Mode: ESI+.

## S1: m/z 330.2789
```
(79.053 4) "C6H7+"
(105.069 100) "C8H9+"
(106.073 9)
(122.096 19) "C8H12N+"
(148.075 5) "C9H10NO+"
(330.279 81) "C22H36NO+ (precursor)"
```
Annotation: Ion formula C22H36NO+; adduct and structure open. Estimated probability 1.00. RT 15.6 min.

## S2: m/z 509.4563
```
(81.070 11) "C6H9+"
(83.085 15) "C6H11+"
(93.070 6) "C7H9+"
(95.085 12) "C7H11+"
(97.101 15) "C7H13+"
(109.101 9) "C8H13+"
(111.080 6) "C7H11O+"
(111.116 6) "C8H15+"
(121.101 13) "C9H13+"
(123.117 7) "C9H15+"
(125.096 6) "C8H13O+"
(135.116 15) "C10H15+"
(139.112 6) "C9H15O+"
(149.132 12) "C11H17+"
(153.127 6) "C10H17O+"
(163.147 7) "C12H19+"
(219.210 26) "C16H27+"
(237.221 100) "C16H29O+"
(238.224 14)
(255.231 47) "C16H31O2+"
(256.235 7)
(473.434 7) "C32H57O2+"
```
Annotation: Ion formula C32H61O4+; adduct and structure open. Estimated probability 1.00. RT 15.8 min.

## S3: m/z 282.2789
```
(69.070 7)
(81.069 7) "C6H9+"
(83.085 16) "C6H11+"
(93.069 7) "C7H9+"
(95.085 10) "C7H11+"
(97.064 5) "C6H9O+"
(97.101 13) "C7H13+"
(100.075 7) "C5H10NO+"
(107.085 5) "C8H11+"
(109.101 7) "C8H13+"
(111.080 5) "C7H11O+"
(111.116 5) "C8H15+"
(114.091 7) "C6H12NO+"
(121.101 5) "C9H13+"
(125.096 4) "C8H13O+"
(128.106 5) "C7H14NO+"
(135.116 6) "C10H15+"
(149.132 3) "C11H17+"
(247.242 14) "C18H31+"
(265.252 18) "C18H33O+"
(266.256 4)
(282.278 100) "C18H36NO+ (precursor)"
```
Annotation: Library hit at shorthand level: FA 18:1 amide | C18H35NO | [M+H]+. Belongs to fatty acid amide. RT 15.8 min.

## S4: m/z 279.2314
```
(67.054 12) "C5H7+"
(69.070 7) "C5H9+"
(79.054 14) "C6H7+"
(81.069 42) "C6H9+"
(83.085 18) "C6H11+"
(91.054 8) "C7H7+"
(93.069 22) "C7H9+"
(95.085 63) "C7H11+"
(97.064 10) "C6H9O+"
(97.101 20) "C7H13+"
(107.085 15) "C8H11+"
(109.101 40) "C8H13+"
(121.100 21) "C9H13+"
(123.116 14) "C9H15+"
(125.095 19) "C8H13O+"
(135.117 14) "C10H15+"
(137.132 8) "C10H17+"
(247.242 10)
(251.235 12) "C17H31O+"
(261.221 9) "C18H29O+"
(265.253 14)
(279.232 100) "C18H31O2+ (precursor)"
```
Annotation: Ion formula C18H31O2+; adduct and structure open. Likely class: Fatty Acyls. Estimated probability 1.00. RT 15.8 min.

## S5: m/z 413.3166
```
(130.065 9) "C9H8N+"
(132.043 6)
(132.080 17) "C9H10N+"
(142.065 5) "C10H8N+"
(144.081 11) "C10H10N+"
(148.075 5)
(159.091 62) "C10H11N2+"
(160.075 100) "C10H10NO+"
(161.078 12)
(177.102 31) "C10H13N2O+"
(208.133 5)
(395.306 15) "C26H39N2O+"
(413.316 52) "C26H41N2O2+ (precursor)"
```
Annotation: Level 3: related to FA 16:1 amide of tryptophan, with -CO (-27.9949 Da). Ion C26H41N2O2+, neutral C26H40N2O2. The scaffold is a hypothesis. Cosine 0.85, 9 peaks. RT 15.9 min.

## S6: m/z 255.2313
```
(69.069 44) "C5H9+"
(79.054 30) "C6H7+"
(81.070 56) "C6H9+"
(83.085 77) "C6H11+"
(93.070 64) "C7H9+"
(95.085 65) "C7H11+"
(97.064 51) "C6H9O+"
(97.101 57) "C7H13+"
(107.085 52) "C8H11+"
(109.101 35) "C8H13+"
(111.080 30) "C7H11O+"
(121.101 45) "C9H13+"
(123.117 21) "C9H15+"
(125.096 33) "C8H13O+"
(135.116 48) "C10H15+"
(139.111 40) "C9H15O+"
(149.132 47)
(153.127 33) "C10H17O+"
(163.148 34)
(167.143 30) "C11H19O+"
(219.210 100) "C16H27+"
(237.221 65) "C16H29O+"
```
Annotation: Ion formula C16H31O2+; adduct and structure open. Estimated probability 1.00. RT 15.9 min.

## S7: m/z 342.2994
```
(87.044 5) "C4H7O2+"
(95.086 5) "C7H11+"
(104.070 7) "C4H10NO2+"
(282.279 100) "C18H36NO+"
(283.282 16)
(300.289 12) "C18H38NO2+"
(340.285 4)
```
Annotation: C20H40NO3+; most likely C20H39NO3 as [M+H]+. No structure assigned. Estimated probability 0.76. RT 16.1 min.

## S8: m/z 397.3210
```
(144.080 100) "C10H10N+"
(145.083 10)
(161.107 9) "C10H13N2+"
(397.320 16) "C26H41N2O+ (precursor)"
```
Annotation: C26H41N2O+; most likely C26H40N2O as [M+H]+. No structure assigned. Likely class: Indoles and derivatives. Estimated probability 0.93. RT 16.4 min.

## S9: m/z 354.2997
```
(81.070 6) "C6H9+"
(83.085 8) "C6H11+"
(95.085 8) "C7H11+"
(109.100 7) "C8H13+"
(114.128 5) "C7H16N+"
(182.154 8) "C11H20NO+"
(280.264 20) "C18H34NO+"
(296.294 5) "C19H38NO+"
(312.289 31) "C19H38NO2+"
(313.294 7)
(354.300 100) "C21H40NO3+ (precursor)"
```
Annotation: Ion formula C21H40NO3+; adduct and structure open. Estimated probability 0.98. RT 16.8 min.

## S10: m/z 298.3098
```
(74.059 3)
(88.075 7) "C4H10NO+"
(95.084 3)
(102.091 8) "C5H12NO+"
(228.232 9) "C14H30NO+"
(239.235 3) "C16H31O+"
(242.247 28) "C15H32NO+"
(243.251 6)
(257.246 12)
(298.310 100) "C19H40NO+ (precursor)"
```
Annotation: C19H40NO+; most likely C19H39NO as [M+H]+. No structure assigned. Likely class: Fatty Acyls. Estimated probability 0.96. RT 16.8 min.

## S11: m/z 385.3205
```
(144.080 100) "C10H10N+"
(145.084 8)
(161.107 13) "C10H13N2+"
(313.245 4)
(385.322 18) "C25H41N2O+ (precursor)"
```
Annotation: C25H41N2O+; most likely C25H40N2O as [M+H]+. No structure assigned. Likely class: Indoles and derivatives. Estimated probability 0.99. RT 16.8 min.
Chance of each structure for C25H40N2O [M+H]+: tryptamine-C15:0, CCCCCCCCCCCCCCC(=O)NCCc1c[nH]c2ccccc12, p=0.30; not listed, p=0.70

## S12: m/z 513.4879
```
(71.085 9) "C5H11+"
(81.069 14) "C6H9+"
(83.085 14) "C6H11+"
(85.101 13) "C6H13+"
(89.059 4)
(95.085 22) "C7H11+"
(97.101 10) "C7H13+"
(100.075 7)
(103.075 6) "C5H11O2+"
(107.086 4)
(109.100 15) "C8H13+"
(123.117 7) "C9H15+"
(137.131 8) "C10H17+"
(197.080 25)
(221.227 6)
(239.236 100) "C16H31O+"
(240.240 15)
(257.247 90) "C16H33O2+"
(258.251 13)
(275.258 19) "C16H35O3+"
```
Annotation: Ion formula C32H65O4+; adduct and structure open. Likely class: Fatty Acyls. Estimated probability 1.00. RT 16.9 min.

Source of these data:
Species: Vibrio coralliilyticus
MS platform: impact II
Extract: dried (lyophilized) material
Material: bacterial culture from coral isolate
Keywords: microbeMAAST, Burkholderia, Virbrio
